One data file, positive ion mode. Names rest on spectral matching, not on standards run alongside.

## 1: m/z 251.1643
mz[81.0705]=20 = C6H9+ (C9H14O3 lost)
mz[85.0654]=47 = C5H9O+ (C10H14O2 lost)
mz[93.0704]=66 = C7H9+ (C8H14O3 lost)
mz[95.0861]=19 = C7H11+ (C8H12O3 lost)
mz[99.0446]=29 = C5H7O2+ (C10H16O lost)
mz[101.0602]=55 = C5H9O2+ (C10H14O lost)
mz[105.0703]=23 = C8H9+ (C7H14O3 lost)
mz[107.0859]=29 = C8H11+ (C7H12O3 lost)
mz[109.0650]=28 = C7H9O+ (C8H14O2 lost)
mz[111.0807]=37 = C7H11O+ (C8H12O2 lost)
mz[123.0807]=50 = C8H11O+ (C7H12O2 lost)
mz[125.0964]=37 = C8H13O+ (C7H10O2 lost)
mz[133.1013]=57 = C10H13+ (C5H10O3 lost)
mz[135.0805]=22 = C9H11O+ (C6H12O2 lost)
mz[147.1169]=21 = C11H15+ (C4H8O3 lost)
mz[151.1118]=44 = C10H15O+ (C5H8O2 lost)
mz[157.1013]=19 = C12H13+ (C3H10O3 lost)
mz[169.1224]=78 = C10H17O2+ (C5H6O lost)
mz[175.1116]=38 = C12H15O+ (C3H8O2 lost)
mz[215.1431]=20 = C15H19O+ (2 H2O lost)
mz[233.1535]=46 = C15H21O2+ (H2O lost)
mz[251.1640]=100 = C15H23O3+ (precursor)
Assignment: Composition C15H23O3+; not identified further. (p = 1.00). RT 177 s.

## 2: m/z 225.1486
mz[71.0498]=14 = C4H7O+ (C9H14O2 lost)
mz[81.0705]=8 = C6H9+ (C7H12O3 lost)
mz[90.9773]=14
mz[93.0704]=10 = C7H9+ (C6H12O3 lost)
mz[95.0860]=13 = C7H11+ (C6H10O3 lost)
mz[99.0445]=22 = C5H7O2+ (C8H14O lost)
mz[107.0858]=14 = C8H11+ (C5H10O3 lost)
mz[109.0652]=8 = C7H9O+ (C6H12O2 lost)
mz[109.1015]=9 = C8H13+ (C5H8O3 lost)
mz[119.0857]=11 = C9H11+ (C4H10O3 lost)
mz[121.1014]=8 = C9H13+ (C4H8O3 lost)
mz[123.0807]=8 = C8H11O+ (C5H10O2 lost)
mz[135.1170]=11 = C10H15+ (C3H6O3 lost)
mz[137.0961]=29 = C9H13O+ (C4H8O2 lost)
mz[145.1012]=8 = C11H13+ (C2H8O3 lost)
mz[147.1170]=8 = C11H15+ (C2H6O3 lost)
mz[149.0960]=20 = C10H13O+ (C3H8O2 lost)
mz[163.1117]=13 = C11H15O+ (C2H6O2 lost)
mz[165.1273]=12 = C11H17O+ (C2H4O2 lost)
mz[189.1274]=14 = C13H17O+ (2 H2O lost)
mz[207.1380]=100 = C13H19O2+ (H2O lost)
mz[208.1413]=14
Assignment: Composition C13H21O3+; not identified further. (p = 1.00). RT 179 s.

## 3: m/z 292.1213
mz[67.0549]=5 = C5H7+
mz[71.0862]=22 = C5H11+
mz[76.0222]=13 = C2H6NS+
mz[79.0548]=7 = C6H7+
mz[93.0704]=8 = C7H9+ (C5H13NO5S lost)
mz[99.0445]=15 = C5H7O2+ (C7H15NO3S lost)
mz[99.0809]=30 = C6H11O+ (C6H11NO4S lost)
mz[105.0008]=6 = C3H5O2S+ (C9H17NO3 lost)
mz[107.0859]=27 = C8H11+ (C4H11NO5S lost)
mz[111.0444]=7 = C6H7O2+ (C6H15NO3S lost)
mz[117.0701]=7 = C9H9+ (C3H13NO5S lost)
mz[122.0272]=100 = C3H8NO2S+ (C9H14O3 lost)
mz[125.0962]=6 = C8H13O+ (C4H9NO4S lost)
mz[132.0115]=15 = C4H6NO2S+ (C8H16O3 lost)
mz[135.0805]=31 = C9H11O+ (C3H11NO4S lost)
mz[153.0910]=23 = C9H13O2+ (C3H9NO3S lost)
mz[171.1015]=39 = C9H15O3+ (C3H7NO2S lost)
mz[203.0736]=50 = C9H15O3S+ (C3H7NO2 lost)
mz[204.0772]=5
mz[228.1052]=10 = C11H18NO2S+ (CH2O2 + H2O lost)
mz[274.1106]=21 = C12H20NO4S+ (H2O lost)
mz[292.1212]=17 = C12H22NO5S+ (precursor)
Assignment: Ion C12H22NO5S+, likely [M+H]+ of C12H21NO5S; structure open. Class: Carboxylic acids and derivatives. (p = 0.99). RT 167 s.

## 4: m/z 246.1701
mz[71.0498]=9 = C4H7O+ (C8H17NO3 lost)
mz[74.0971]=15
mz[86.0970]=100
mz[87.1003]=13
mz[91.8872]=10
mz[95.0496]=31 = C6H7O+ (C6H17NO3 lost)
mz[99.0445]=44 = C5H7O2+ (C7H17NO2 lost)
mz[109.0652]=19 = C7H9O+ (C5H15NO3 lost)
mz[123.0808]=8 = C8H11O+ (C4H13NO3 lost)
mz[124.0871]=83
mz[128.0707]=9
mz[132.1019]=13
mz[135.0805]=11 = C9H11O+ (C3H13NO3 lost)
mz[151.1118]=15 = C10H15O+ (C2H9NO3 lost)
mz[153.0909]=28 = C9H13O2+ (C3H11NO2 lost)
mz[169.1223]=24 = C10H17O2+ (C2H7NO2 lost)
mz[176.9719]=9
mz[183.1017]=13 = C10H15O3+ (C2H9NO lost)
mz[211.1330]=41 = C12H19O3+ (H2O + NH3 lost)
mz[212.1361]=9
mz[224.9275]=35
mz[246.1699]=11 = C12H24NO4+ (precursor)
Assignment: Composition C12H24NO4+; not identified further. (p = 1.00). RT 139 s.

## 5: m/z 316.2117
mz[74.0971]=7 = C4H12N+
mz[99.0444]=4 = C5H7O2+
mz[107.0859]=4 = C8H11+
mz[196.1335]=4 = C11H18NO2+ (C5H12O3 lost)
mz[209.1174]=6
mz[235.1327]=5 = C14H19O3+ (C2H11NO2 lost)
mz[237.1487]=4 = C14H21O3+ (C2H9NO2 lost)
mz[240.0830]=7
mz[252.1958]=32 = C15H26NO2+ (CH2O2 + H2O lost)
mz[253.1989]=7
mz[270.2062]=100 = C15H28NO3+ (CH2O2 lost)
mz[271.2094]=20
mz[316.2118]=31 = C16H30NO5+ (precursor)
Assignment: Composition C16H30NO5+; not identified further. (p = 0.98). RT 173 s.

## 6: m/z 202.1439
mz[71.0862]=13 = C5H11+ (C5H9NO3 lost)
mz[84.9603]=11
mz[86.0606]=100 = C4H8NO+ (C6H12O2 lost)
mz[87.0447]=8 = C4H7O2+ (C6H13NO lost)
mz[95.0861]=8 = C7H11+ (C3H9NO3 lost)
mz[99.0809]=8 = C6H11O+ (C4H9NO2 lost)
mz[104.0709]=17 = C4H10NO2+ (C6H10O lost)
mz[107.0860]=8 = C8H11+ (C2H9NO3 lost)
mz[109.0652]=13 = C7H9O+ (C3H11NO2 lost)
mz[116.9748]=8
mz[121.1015]=11 = C9H13+ (CH7NO3 lost)
mz[128.1435]=13 = C8H18N+ (C2H2O3 lost)
mz[131.9742]=6
mz[132.9696]=27
mz[141.0909]=6 = C8H13O2+ (C2H7NO lost)
mz[149.0964]=7 = C10H13O+ (2 H2O + NH3 lost)
mz[150.9801]=9
mz[160.9646]=11
mz[167.1070]=13 = C10H15O2+ (H2O + NH3 lost)
mz[169.0860]=7
mz[179.9910]=9
mz[184.1331]=21 = C10H18NO2+ (H2O lost)
Assignment: Ion C10H20NO3+, likely [M+H]+ of C10H19NO3; structure open. (p = 0.93). RT 176 s.

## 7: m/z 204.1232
mz[79.0549]=8 = C6H7+ (C3H11NO4 lost)
mz[81.0705]=21 = C6H9+ (C3H9NO4 lost)
mz[95.0860]=22 = C7H11+ (C2H7NO4 lost)
mz[105.0703]=9 = C8H9+ (CH9NO4 lost)
mz[109.0651]=8 = C7H9O+ (C2H9NO3 lost)
mz[123.0807]=100 = C8H11O+ (CH7NO3 lost)
mz[124.0840]=9
mz[128.9509]=7
mz[141.0910]=40 = C8H13O2+ (CH5NO2 lost)
mz[151.0754]=34 = C9H11O2+ (2 H2O + NH3 lost)
mz[152.0787]=5
mz[169.0859]=42 = C9H13O3+ (H2O + NH3 lost)
mz[170.0893]=4
mz[187.0965]=74 = C9H15O4+ (NH3 lost)
mz[188.0999]=9
Assignment: Composition C9H18NO4+; not identified further. (p = 1.00). RT 146 s.

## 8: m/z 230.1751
mz[72.0815]=8 = C4H10N+ (C8H14O3 lost)
mz[81.0705]=9 = C6H9+ (C6H15NO3 lost)
mz[83.0862]=9 = C6H11+ (C6H13NO3 lost)
mz[89.0062]=38
mz[93.0704]=14 = C7H9+ (C5H15NO3 lost)
mz[95.0860]=15 = C7H11+ (C5H13NO3 lost)
mz[109.0652]=10 = C7H9O+ (C5H15NO2 lost)
mz[109.1016]=11 = C8H13+ (C4H11NO3 lost)
mz[111.0806]=10 = C7H11O+ (C5H13NO2 lost)
mz[113.0599]=9 = C6H9O2+ (C6H15NO lost)
mz[119.0857]=14 = C9H11+ (C3H13NO3 lost)
mz[121.1015]=9 = C9H13+ (C3H11NO3 lost)
mz[123.0805]=9 = C8H11O+ (C4H13NO2 lost)
mz[137.0961]=25 = C9H13O+ (C3H11NO2 lost)
mz[154.1231]=13 = C9H16NO+ (C3H8O2 lost)
mz[155.1065]=12 = C9H15O2+ (C3H9NO lost)
mz[169.0853]=9
mz[172.1331]=10 = C9H18NO2+ (C3H6O lost)
mz[184.1697]=100 = C11H22NO+ (CH2O2 lost)
mz[185.1733]=16
mz[208.9553]=8
mz[215.1099]=81
Assignment: Composition C12H24NO3+; not identified further. (p = 0.97). RT 158 s.

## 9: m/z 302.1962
mz[97.0652]=6 = C6H9O+
mz[99.0445]=10 = C5H7O2+
mz[109.0649]=6 = C7H9O+ (C8H19NO4 lost)
mz[121.1014]=9 = C9H13+ (C6H15NO5 lost)
mz[123.0807]=10 = C8H11O+ (C7H17NO4 lost)
mz[132.1020]=6
mz[133.1013]=10 = C10H13+ (C5H15NO5 lost)
mz[139.1117]=7 = C9H15O+ (C6H13NO4 lost)
mz[149.0960]=7 = C10H13O+ (C5H15NO4 lost)
mz[163.1118]=6 = C11H15O+ (C4H13NO4 lost)
mz[167.1066]=14 = C10H15O2+ (C5H13NO3 lost)
mz[169.1226]=9 = C10H17O2+ (C5H11NO3 lost)
mz[175.1119]=6 = C12H15O+ (C3H13NO4 lost)
mz[191.1062]=9 = C12H15O2+ (C3H13NO3 lost)
mz[209.1173]=71 = C12H17O3+ (C3H11NO2 lost)
mz[210.1207]=12
mz[233.1537]=9
mz[249.1485]=26 = C15H21O3+ (2 H2O + NH3 lost)
mz[250.1520]=6
mz[251.1642]=21
mz[267.1590]=100 = C15H23O4+ (H2O + NH3 lost)
mz[268.1624]=21
Assignment: Ion C15H28NO5+, likely [M+NH4]+ of C15H24O5; structure open. (p = 0.96). RT 178 s.

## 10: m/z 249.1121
mz[59.0500]=25 = C3H7O+ (C11H10O3 lost)
mz[99.0445]=3 = C5H7O2+ (C9H10O2 lost)
mz[128.0623]=3
mz[129.0701]=7 = C10H9+ (C4H8O4 lost)
mz[131.0856]=11 = C10H11+ (C4H6O4 lost)
mz[133.1014]=3 = C10H13+ (C4H4O4 lost)
mz[143.0856]=3 = C11H11+ (C3H6O4 lost)
mz[144.0569]=3 = C10H8O+•
mz[145.0648]=5 = C10H9O+ (C4H8O3 lost)
mz[157.0647]=5 = C11H9O+ (C3H8O3 lost)
mz[159.0805]=30 = C11H11O+ (C3H6O3 lost)
mz[160.0839]=3
mz[161.0961]=6 = C11H13O+ (C3H4O3 lost)
mz[171.0803]=7 = C12H11O+ (C2H6O3 lost)
mz[187.0754]=19 = C12H11O2+ (C2H6O2 lost)
mz[188.0788]=3
mz[189.0912]=11 = C12H13O2+ (C2H4O2 lost)
mz[204.0781]=10 = C12H12O3+•
mz[221.1176]=3 = C13H17O3+ (CO lost)
mz[231.1018]=5 = C14H15O3+ (H2O lost)
mz[231.1224]=3
mz[249.1122]=100 = C14H17O4+ (precursor)
Assignment: Composition C14H17O4+; not identified further. (p = 1.00). RT 167 s.

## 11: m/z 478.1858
mz[71.0862]=11 = C5H11+
mz[76.0222]=52 = C2H6NS+
mz[84.0450]=7 = C4H6NO+
mz[99.0446]=7 = C5H7O2+
mz[99.0810]=13 = C6H11O+
mz[107.0861]=13 = C8H11+
mz[116.0167]=14 = C4H6NOS+
mz[130.0501]=13 = C5H8NO3+
mz[135.0804]=20 = C9H11O+
mz[153.0913]=16 = C9H13O2+
mz[162.0219]=47 = C5H8NO3S+
mz[171.1018]=7 = C9H15O3+
mz[179.0485]=35 = C5H11N2O3S+
mz[203.0737]=20 = C9H15O3S+
mz[210.0948]=12 = C11H16NOS+
mz[228.1054]=29 = C11H18NO2S+
mz[233.0595]=11
mz[246.1162]=15 = C11H20NO3S+
mz[313.1216]=16 = C14H21N2O4S+ (C5H11NO5 lost)
mz[331.1322]=100 = C14H23N2O5S+ (C5H9NO4 lost)
mz[332.1359]=20
mz[403.1540]=10 = C17H27N2O7S+ (C2H5NO2 lost)
Assignment: Ion C19H32N3O9S+, likely [M+H]+ of C19H31N3O9S; structure open. (p = 0.97). RT 175 s.
Possible structures for C19H31N3O9S [M+H]+ (probability): CCCCCC(=O)C(CC(=O)O)SCC(NC(=O)CCC(N)C(=O)O)C(=O)NCC(=O)O (in silico): 5%; NC(CCC(=O)NC(CSC1CC(=O)OC1CCCCCO)C(=O)NCC(=O)O)C(=O)O (in silico): 4%; CCCCCC(=O)CC(SCC(NC(=O)CCC(N)C(=O)O)C(=O)NCC(=O)O)C(=O)O (in silico): 3%; other: 88%

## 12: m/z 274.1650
mz[57.0343]=8 = C3H5O+
mz[61.0404]=8
mz[85.0402]=7
mz[105.0702]=10 = C8H9+ (C5H15NO5 lost)
mz[133.0649]=75 = C9H9O+ (C4H15NO4 lost)
mz[133.1013]=4 = C10H13+ (C3H11NO5 lost)
mz[134.0683]=6
mz[137.0598]=100 = C8H9O2+ (C5H15NO3 lost)
mz[138.0631]=11
mz[163.0755]=5 = C10H11O2+ (C3H13NO3 lost)
mz[165.0911]=56 = C10H13O2+ (C3H11NO3 lost)
mz[166.0945]=8
mz[175.0753]=5 = C11H11O2+ (C2H13NO3 lost)
mz[183.1015]=19 = C10H15O3+ (C3H9NO2 lost)
mz[196.1332]=6 = C11H18NO2+ (C2H6O3 lost)
mz[203.1070]=5 = C13H15O2+ (H9NO3 lost)
mz[214.1440]=5 = C11H20NO3+ (C2H4O2 lost)
mz[221.1173]=7 = C13H17O3+ (2 H2O + NH3 lost)
mz[239.1279]=5 = C13H19O4+ (H2O + NH3 lost)
mz[257.1384]=20 = C13H21O5+ (NH3 lost)
Assignment: Composition C13H24NO5+; not identified further. (p = 0.99). RT 143 s.

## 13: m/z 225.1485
mz[81.0705]=10 = C6H9+ (C7H12O3 lost)
mz[85.0290]=96 = C4H5O2+ (C9H16O lost)
mz[86.0324]=4
mz[95.0860]=5 = C7H11+ (C6H10O3 lost)
mz[105.0702]=5 = C8H9+ (C5H12O3 lost)
mz[107.0861]=6 = C8H11+ (C5H10O3 lost)
mz[109.1016]=11 = C8H13+ (C5H8O3 lost)
mz[119.0858]=5 = C9H11+ (C4H10O3 lost)
mz[121.1014]=10 = C9H13+ (C4H8O3 lost)
mz[123.0807]=4 = C8H11O+ (C5H10O2 lost)
mz[123.1171]=100 = C9H15+ (C4H6O3 lost)
mz[124.1204]=10
mz[125.0600]=7 = C7H9O2+ (C6H12O lost)
mz[147.1169]=8 = C11H15+ (C2H6O3 lost)
mz[149.0962]=12 = C10H13O+ (C3H8O2 lost)
mz[166.0865]=9
mz[189.1277]=5 = C13H17O+ (2 H2O lost)
mz[207.1381]=18 = C13H19O2+ (H2O lost)
Assignment: Composition C13H21O3+; not identified further. (p = 1.00). RT 137 s.

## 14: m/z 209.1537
mz[71.0498]=31 = C4H7O+ (C9H14O lost)
mz[81.0704]=21 = C6H9+ (C7H12O2 lost)
mz[85.0654]=17 = C5H9O+ (C8H12O lost)
mz[93.0704]=60 = C7H9+ (C6H12O2 lost)
mz[95.0496]=16 = C6H7O+ (C7H14O lost)
mz[99.0446]=45 = C5H7O2+ (C8H14 lost)
mz[99.0809]=48 = C6H11O+ (C7H10O lost)
mz[105.0705]=16 = C8H9+ (C5H12O2 lost)
mz[107.0860]=22 = C8H11+ (C5H10O2 lost)
mz[109.0651]=17 = C7H9O+ (C6H12O lost)
mz[109.1015]=26 = C8H13+ (C5H8O2 lost)
mz[121.1015]=18 = C9H13+ (C4H8O2 lost)
mz[123.0807]=100 = C8H11O+ (C5H10O lost)
mz[125.0963]=45 = C8H13O+ (C5H8O lost)
mz[131.0856]=17 = C10H11+ (C3H10O2 lost)
mz[133.1013]=57 = C10H13+ (C3H8O2 lost)
mz[135.0804]=18 = C9H11O+ (C4H10O lost)
mz[149.0596]=21
mz[151.1118]=71 = C10H15O+ (C3H6O lost)
mz[153.0908]=25 = C9H13O2+ (C4H8 lost)
mz[173.1323]=22 = C13H17+ (2 H2O lost)
mz[209.1536]=16 = C13H21O2+ (precursor)
Assignment: Composition C13H21O2+; not identified further. (p = 1.00). RT 162 s.

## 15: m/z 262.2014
mz[71.0499]=7 = C4H7O+ (C9H21NO3 lost)
mz[85.0653]=23 = C5H9O+ (C8H19NO3 lost)
mz[95.0861]=8 = C7H11+ (C6H17NO4 lost)
mz[99.0445]=17 = C5H7O2+ (C8H21NO2 lost)
mz[99.0810]=11 = C6H11O+ (C7H17NO3 lost)
mz[101.0602]=7 = C5H9O2+ (C8H19NO2 lost)
mz[109.1016]=16 = C8H13+ (C5H15NO4 lost)
mz[121.1012]=8 = C9H13+ (C4H15NO4 lost)
mz[123.0806]=26 = C8H11O+ (C5H17NO3 lost)
mz[125.0964]=22 = C8H13O+ (C5H15NO3 lost)
mz[127.1119]=11 = C8H15O+ (C5H13NO3 lost)
mz[133.1013]=13 = C10H13+ (C3H15NO4 lost)
mz[151.1120]=20 = C10H15O+ (C3H13NO3 lost)
mz[153.0912]=12
mz[162.0217]=12
mz[173.1326]=11 = C13H17+ (H11NO4 lost)
mz[191.1432]=13 = C13H19O+ (H9NO3 lost)
mz[209.1536]=100 = C13H21O2+ (2 H2O + NH3 lost)
mz[210.1570]=16
mz[218.1538]=40
mz[227.1640]=41 = C13H23O3+ (H2O + NH3 lost)
mz[228.1675]=9
Assignment: Ion C13H28NO4+, likely [M+NH4]+ of C13H24O4; structure open. (p = 0.92). RT 173 s.

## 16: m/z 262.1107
mz[58.9958]=4 = C2H3S+
mz[76.0222]=6 = C2H6NS+ (C9H14O4 lost)
mz[86.0065]=10 = C3H4NS+ (C8H16O4 lost)
mz[86.9905]=9 = C3H3OS+ (C8H17NO3 lost)
mz[93.0704]=4 = C7H9+ (C4H11NO4S lost)
mz[95.0860]=23 = C7H11+ (C4H9NO4S lost)
mz[97.0112]=5 = C5H5S+ (C6H15NO4 lost)
mz[97.1016]=8 = C7H13+ (C4H7NO4S lost)
mz[123.0807]=7 = C8H11O+ (C3H9NO3S lost)
mz[132.0115]=62 = C4H6NO2S+ (C7H14O2 lost)
mz[132.9955]=33 = C4H5O3S+ (C7H15NO lost)
mz[137.0420]=11 = C8H9S+ (C3H11NO4 lost)
mz[140.1070]=17 = C8H14NO+ (C3H6O3S lost)
mz[141.0910]=7 = C8H13O2+ (C3H7NO2S lost)
mz[155.0525]=4 = C8H11OS+ (C3H9NO3 lost)
mz[158.1177]=10 = C8H16NO2+ (C3H4O2S lost)
mz[181.0682]=9 = C10H13OS+ (CH7NO3 lost)
mz[198.0947]=16 = C10H16NOS+ (CH2O2 + H2O lost)
mz[216.1053]=13 = C10H18NO2S+ (CH2O2 lost)
mz[244.1002]=11 = C11H18NO3S+ (H2O lost)
mz[245.0842]=14 = C11H17O4S+ (NH3 lost)
mz[262.1107]=100 = C11H20NO4S+ (precursor)
Assignment: Ion C11H20NO4S+, likely [M+H]+ of C11H19NO4S; structure open. Class: Carboxylic acids and derivatives. (p = 0.93). RT 141 s.
Possible structures for C11H19NO4S [M+H]+ (probability): O=C(O)CCCCCCC1NC(C(=O)O)CS1 (in silico): 18%; other: 82%

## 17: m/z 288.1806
mz[85.0654]=12 = C5H9O+
mz[95.0496]=21 = C6H7O+ (C8H19NO4 lost)
mz[99.0445]=18 = C5H7O2+ (C9H19NO3 lost)
mz[101.0601]=12 = C5H9O2+ (C9H17NO3 lost)
mz[107.0860]=11 = C8H11+ (C6H15NO5 lost)
mz[109.0652]=13 = C7H9O+ (C7H17NO4 lost)
mz[109.1016]=69 = C8H13+ (C6H13NO5 lost)
mz[121.0650]=19 = C8H9O+ (C6H17NO4 lost)
mz[123.0807]=11 = C8H11O+ (C6H15NO4 lost)
mz[127.1119]=54 = C8H15O+ (C6H11NO4 lost)
mz[133.1014]=12 = C10H13+ (C4H13NO5 lost)
mz[139.0756]=13 = C8H11O2+ (C6H15NO3 lost)
mz[151.1120]=20 = C10H15O+ (C4H11NO4 lost)
mz[167.1069]=21 = C10H15O2+ (C4H11NO3 lost)
mz[169.1223]=14 = C10H17O2+ (C4H9NO3 lost)
mz[191.1431]=13 = C13H19O+ (CH7NO4 lost)
mz[209.1536]=56 = C13H21O2+ (CH5NO3 lost)
mz[217.1227]=28 = C14H17O2+ (H9NO3 lost)
mz[225.1488]=16 = C13H21O3+ (CH5NO2 lost)
mz[227.1642]=100 = C13H23O3+ (CH3NO2 lost)
mz[235.1328]=14 = C14H19O3+ (2 H2O + NH3 lost)
mz[253.1437]=11 = C14H21O4+ (H2O + NH3 lost)
Assignment: Ion C14H26NO5+, likely [M+NH4]+ of C14H22O5; structure open. (p = 0.76). RT 168 s.

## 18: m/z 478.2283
mz[57.0343]=8 = C3H5O+
mz[69.0342]=40 = C4H5O+
mz[85.0290]=39 = C4H5O2+
mz[87.0446]=41 = C4H7O2+
mz[89.0602]=26
mz[97.0289]=69 = C5H5O2+
mz[107.0495]=84 = C7H7O+
mz[115.0392]=100 = C5H7O3+
mz[127.0391]=12 = C6H7O3+
mz[131.0492]=8 = C9H7O+
mz[133.0496]=57 = C5H9O4+
mz[133.0861]=12
mz[145.0496]=15 = C6H9O4+
mz[149.0598]=35 = C9H9O2+
mz[149.0962]=45 = C10H13O+
mz[150.0761]=15 = C5H12NO4+
mz[173.0598]=11 = C11H9O2+
mz[173.0961]=17 = C12H13O+
mz[191.1067]=12 = C12H15O2+
mz[203.0704]=14 = C12H11O3+
mz[215.1066]=10 = C14H15O2+
mz[245.1172]=12 = C15H17O3+
Assignment: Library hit: CC(CCc1ccc(O)cc1)OC1OC(COC2OCC(O)(CO)C2O)C(O)C(O)C1O; C21H32O11; [M+NH4]+. No standard was run, so an isomer is possible. Belongs to Lipids and lipid-like molecules > Fatty Acyls. RT 153 s.

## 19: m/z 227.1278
mz[55.0550]=12 = C4H7+ (C8H12O4 lost)
mz[67.0550]=16 = C5H7+ (C7H12O4 lost)
mz[79.0549]=8 = C6H7+ (C6H12O4 lost)
mz[81.0705]=9 = C6H9+ (C6H10O4 lost)
mz[83.0861]=11 = C6H11+ (C6H8O4 lost)
mz[93.0704]=6 = C7H9+ (C5H10O4 lost)
mz[97.1017]=34 = C7H13+ (C5H6O4 lost)
mz[98.1050]=4
mz[107.0859]=13 = C8H11+ (C4H8O4 lost)
mz[109.0652]=8 = C7H9O+ (C5H10O3 lost)
mz[109.1015]=17 = C8H13+ (C4H6O4 lost)
mz[123.0807]=9 = C8H11O+ (C4H8O3 lost)
mz[125.0963]=49 = C8H13O+ (C4H6O3 lost)
mz[128.9510]=8
mz[135.0805]=7 = C9H11O+ (C3H8O3 lost)
mz[151.1119]=4 = C10H15O+ (C2H4O3 lost)
mz[153.0912]=5 = C9H13O2+ (C3H6O2 lost)
mz[163.9403]=14
mz[171.1017]=14 = C9H15O3+ (C3H4O lost)
mz[186.9564]=5
mz[189.1122]=26 = C9H17O4+ (C3H2 lost)
mz[227.1278]=100 = C12H19O4+ (precursor)
Assignment: Composition C12H19O4+; not identified further. Possibly formed in the source. (p = 1.00). RT 175 s.

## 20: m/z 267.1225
mz[59.0500]=5 = C3H7O+
mz[99.0444]=6 = C5H7O2+ (C9H12O3 lost)
mz[129.0700]=5 = C10H9+ (C4H10O5 lost)
mz[131.0857]=8 = C10H11+ (C4H8O5 lost)
mz[157.0649]=4 = C11H9O+ (C3H10O4 lost)
mz[159.0804]=11 = C11H11O+ (C3H8O4 lost)
mz[161.0960]=6 = C11H13O+ (C3H6O4 lost)
mz[187.0754]=13 = C12H11O2+ (C2H8O3 lost)
mz[189.0909]=6 = C12H13O2+ (C2H6O3 lost)
mz[204.0785]=6
mz[219.1017]=4 = C13H15O3+ (CH4O2 lost)
mz[231.1016]=5 = C14H15O3+ (2 H2O lost)
mz[249.1121]=100 = C14H17O4+ (H2O lost)
mz[250.1155]=18
mz[267.1200]=4
Assignment: Ion C14H19O5+, likely [M+H]+ of C14H18O5; structure open. (p = 0.93). RT 165 s.

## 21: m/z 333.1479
mz[67.0550]=6 = C5H7+
mz[86.0065]=17 = C3H4NS+
mz[93.0704]=7 = C7H9+
mz[97.0111]=18 = C5H5S+
mz[109.1015]=15 = C8H13+
mz[116.0167]=13 = C4H6NOS+
mz[119.0858]=11 = C9H11+
mz[137.0962]=38 = C9H13O+ (C5H12N2O4S lost)
mz[154.1227]=19 = C9H16NO+ (C5H9NO4S lost)
mz[162.0219]=6 = C5H8NO3S+ (C9H17NO2 lost)
mz[169.0682]=21 = C9H13OS+ (C5H12N2O4 lost)
mz[172.1332]=18 = C9H18NO2+ (C5H7NO3S lost)
mz[184.1333]=13 = C10H18NO2+ (C4H7NO3S lost)
mz[195.0839]=14 = C11H15OS+ (C3H10N2O4 lost)
mz[212.1104]=58 = C11H18NOS+ (C3H7NO4 lost)
mz[213.1138]=7
mz[230.1209]=38 = C11H20NO2S+ (C3H5NO3 lost)
mz[230.1387]=33 = C11H20NO4+ (C3H5NOS lost)
mz[240.1052]=18 = C12H18NO2S+ (C2H7NO3 lost)
mz[298.1107]=23 = C14H20NO4S+ (H2O + NH3 lost)
mz[315.1373]=6 = C14H23N2O4S+ (H2O lost)
mz[333.1478]=100 = C14H25N2O5S+ (precursor)
Assignment: Ion C14H25N2O5S+, likely [M+H]+ of C14H24N2O5S; structure open. Class: Carboxylic acids and derivatives. (p = 0.91). RT 171 s.
Possible structures for C14H24N2O5S [M+H]+ (probability): O=C(O)CCCCCCCC1NC(C(=O)NCC(=O)O)CS1 (in silico): 17%; other: 83%

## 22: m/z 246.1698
mz[71.0499]=5 = C4H7O+ (C8H17NO3 lost)
mz[81.0704]=5 = C6H9+ (C6H15NO4 lost)
mz[95.0861]=16 = C7H11+ (C5H13NO4 lost)
mz[101.0601]=8 = C5H9O2+ (C7H15NO2 lost)
mz[109.0652]=5 = C7H9O+ (C5H15NO3 lost)
mz[113.0601]=5 = C6H9O2+ (C6H15NO2 lost)
mz[123.0806]=12 = C8H11O+ (C4H13NO3 lost)
mz[124.0872]=60
mz[125.0599]=15 = C7H9O2+ (C5H15NO2 lost)
mz[125.0963]=5 = C8H13O+ (C4H11NO3 lost)
mz[147.1169]=11 = C11H15+ (CH9NO4 lost)
mz[151.1121]=5 = C10H15O+ (C2H9NO3 lost)
mz[165.1275]=7 = C11H17O+ (CH7NO3 lost)
mz[169.0858]=8 = C9H13O3+ (C3H11NO lost)
mz[176.9720]=5
mz[183.1381]=6 = C11H19O2+ (CH5NO2 lost)
mz[193.1223]=33 = C12H17O2+ (2 H2O + NH3 lost)
mz[194.1257]=5
mz[211.1329]=100 = C12H19O3+ (H2O + NH3 lost)
mz[212.1361]=16
mz[213.1122]=5
mz[224.9271]=13
Assignment: Ion C12H24NO4+, likely [M+NH4]+ of C12H20O4; structure open. (p = 0.99). RT 165 s.

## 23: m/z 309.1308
mz[219.0627]=2 = C10H12NaO4+ (C4H10O2 lost)
mz[234.0862]=36 = C11H15NaO4+•
mz[235.0894]=4
mz[278.1121]=2
mz[279.1196]=2
mz[309.1307]=100 = C14H22NaO6+ (precursor)
Assignment: Ion C14H22NaO6+, likely [M+Na]+ of C14H22O6; structure open. Class: Benzene and substituted derivatives. (p = 0.98). RT 156 s.
Possible structures for C14H22O6 [M+Na]+ (probability): COc1cc(CCCO)cc(OC)c1OC(CO)CO: 48%; other: 52%

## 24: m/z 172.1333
mz[67.0549]=54 = C5H7+ (C4H11NO2 lost)
mz[81.0705]=6 = C6H9+ (C3H9NO2 lost)
mz[83.0861]=6 = C6H11+ (C3H7NO2 lost)
mz[95.0860]=8 = C7H11+ (C2H7NO2 lost)
mz[100.1125]=6
mz[109.1015]=100 = C8H13+ (CH5NO2 lost)
mz[110.1048]=10
mz[111.0808]=5 = C7H11O+ (C2H7NO lost)
mz[119.0858]=8 = C9H11+ (2 H2O + NH3 lost)
mz[130.9665]=11
mz[137.0961]=6 = C9H13O+ (H2O + NH3 lost)
mz[148.9770]=11
mz[155.1066]=20 = C9H15O2+ (NH3 lost)
Assignment: Ion C9H18NO2+, likely [M+NH4]+ of C9H14O2; structure open. (p = 0.95). RT 148 s.

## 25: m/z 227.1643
mz[69.0342]=7 = C4H5O+ (C9H18O2 lost)
mz[71.0498]=17 = C4H7O+ (C9H16O2 lost)
mz[85.0654]=11 = C5H9O+ (C8H14O2 lost)
mz[93.0704]=9 = C7H9+ (C6H14O3 lost)
mz[95.0860]=8 = C7H11+ (C6H12O3 lost)
mz[99.0445]=18 = C5H7O2+ (C8H16O lost)
mz[99.0809]=15 = C6H11O+ (C7H12O2 lost)
mz[107.0859]=11 = C8H11+ (C5H12O3 lost)
mz[109.1015]=100 = C8H13+ (C5H10O3 lost)
mz[110.1048]=9
mz[121.1014]=11 = C9H13+ (C4H10O3 lost)
mz[123.0807]=38 = C8H11O+ (C5H12O2 lost)
mz[125.0963]=30 = C8H13O+ (C5H10O2 lost)
mz[127.1119]=35 = C8H15O+ (C5H8O2 lost)
mz[133.1013]=18 = C10H13+ (C3H10O3 lost)
mz[149.1325]=15 = C11H17+ (C2H6O3 lost)
mz[151.1118]=47 = C10H15O+ (C3H8O2 lost)
mz[167.1431]=9 = C11H19O+ (C2H4O2 lost)
mz[169.1223]=7 = C10H17O2+ (C3H6O lost)
mz[173.1325]=14 = C13H17+ (3 H2O lost)
mz[191.1430]=19 = C13H19O+ (2 H2O lost)
mz[209.1536]=37 = C13H21O2+ (H2O lost)
Assignment: Composition C13H23O3+; not identified further. (p = 1.00). RT 172 s.

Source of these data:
Source: Homo sapiens
Instrument: Q Exactive
Study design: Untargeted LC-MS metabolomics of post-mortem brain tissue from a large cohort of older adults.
Material: brain tissue
Dataset: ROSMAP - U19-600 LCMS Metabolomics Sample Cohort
Keywords: brain
